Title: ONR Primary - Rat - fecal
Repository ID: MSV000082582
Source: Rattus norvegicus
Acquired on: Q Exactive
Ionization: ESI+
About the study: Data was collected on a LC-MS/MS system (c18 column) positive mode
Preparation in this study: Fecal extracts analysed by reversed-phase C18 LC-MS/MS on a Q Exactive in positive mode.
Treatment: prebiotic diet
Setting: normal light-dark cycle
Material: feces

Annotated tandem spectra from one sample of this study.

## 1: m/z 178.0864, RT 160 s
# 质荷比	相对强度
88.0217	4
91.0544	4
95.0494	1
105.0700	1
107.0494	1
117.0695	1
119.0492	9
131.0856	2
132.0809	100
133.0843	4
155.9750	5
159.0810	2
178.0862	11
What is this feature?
Ion C10H12NO2+, likely [M+H]+ of C10H11NO2; structure open.
Chance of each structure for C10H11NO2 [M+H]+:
1,2,3,4-Tetrahydroisoquinoline-3-carboxylic acid, O=C(O)C1Cc2ccccc2CN1 12%
O=C(O)C1NCCc2ccccc21 3%
none of these 85%
Peak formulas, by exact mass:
178.0862 C10H12NO2+ precursor
132.0809 C9H10N+
119.0492 C8H7O+
91.0544 C7H7+

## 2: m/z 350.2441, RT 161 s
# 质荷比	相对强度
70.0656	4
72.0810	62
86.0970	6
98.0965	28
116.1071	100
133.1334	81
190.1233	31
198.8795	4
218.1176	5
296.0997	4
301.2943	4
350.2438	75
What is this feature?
Ion C19H32N3O3+, likely [M+H]+ of C19H31N3O3; structure open.
Peak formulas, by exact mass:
350.2438 C19H32N3O3+ precursor
218.1176 C13H16NO2+
190.1233 C12H16NO+
133.1334 C6H17N2O+
116.1071 C6H14NO+
98.0965 C6H12N+
86.0970 C5H12N+
72.0810 C4H10N+
70.0656 C4H8N+

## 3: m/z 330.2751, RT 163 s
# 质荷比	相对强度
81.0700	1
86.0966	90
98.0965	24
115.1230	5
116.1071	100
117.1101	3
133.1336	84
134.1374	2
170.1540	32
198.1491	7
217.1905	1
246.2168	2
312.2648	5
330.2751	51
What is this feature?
Ion C17H36N3O3+, likely [M+H]+ of C17H35N3O3; structure open. Likely class: Carboxylic acids and derivatives.
Peak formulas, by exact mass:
330.2751 C17H36N3O3+ precursor
312.2648 C17H34N3O2+
198.1491 C11H20NO2+
170.1540 C10H20NO+
133.1336 C6H17N2O+
116.1071 C6H14NO+
115.1230 C6H15N2+
98.0965 C6H12N+
86.0966 C5H12N+

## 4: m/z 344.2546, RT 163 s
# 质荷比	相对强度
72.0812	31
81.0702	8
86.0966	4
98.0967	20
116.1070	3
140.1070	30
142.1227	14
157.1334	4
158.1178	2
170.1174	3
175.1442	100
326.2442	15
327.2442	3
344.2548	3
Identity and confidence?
Ion C17H34N3O4+, likely [M+H]+ of C17H33N3O4; structure open.
Peak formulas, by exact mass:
344.2548 C17H34N3O4+ precursor
326.2442 C17H32N3O3+
175.1442 C8H19N2O2+
157.1334 C8H17N2O+
142.1227 C8H16NO+
140.1070 C8H14NO+
98.0967 C6H12N+
86.0966 C5H12N+
81.0702 C6H9+
72.0812 C4H10N+

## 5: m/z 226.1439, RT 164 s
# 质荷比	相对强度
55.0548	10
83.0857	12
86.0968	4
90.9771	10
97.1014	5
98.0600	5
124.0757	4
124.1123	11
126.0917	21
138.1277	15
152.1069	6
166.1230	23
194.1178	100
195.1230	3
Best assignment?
Ion C12H20NO3+, likely [M+H]+ of C12H19NO3; structure open.
Peak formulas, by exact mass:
194.1178 C11H16NO2+
166.1230 C10H16NO+
152.1069 C9H14NO+
138.1277 C9H16N+
126.0917 C7H12NO+
124.1123 C8H14N+
124.0757 C7H10NO+
98.0600 C5H8NO+
97.1014 C7H13+
83.0857 C6H11+
55.0548 C4H7+
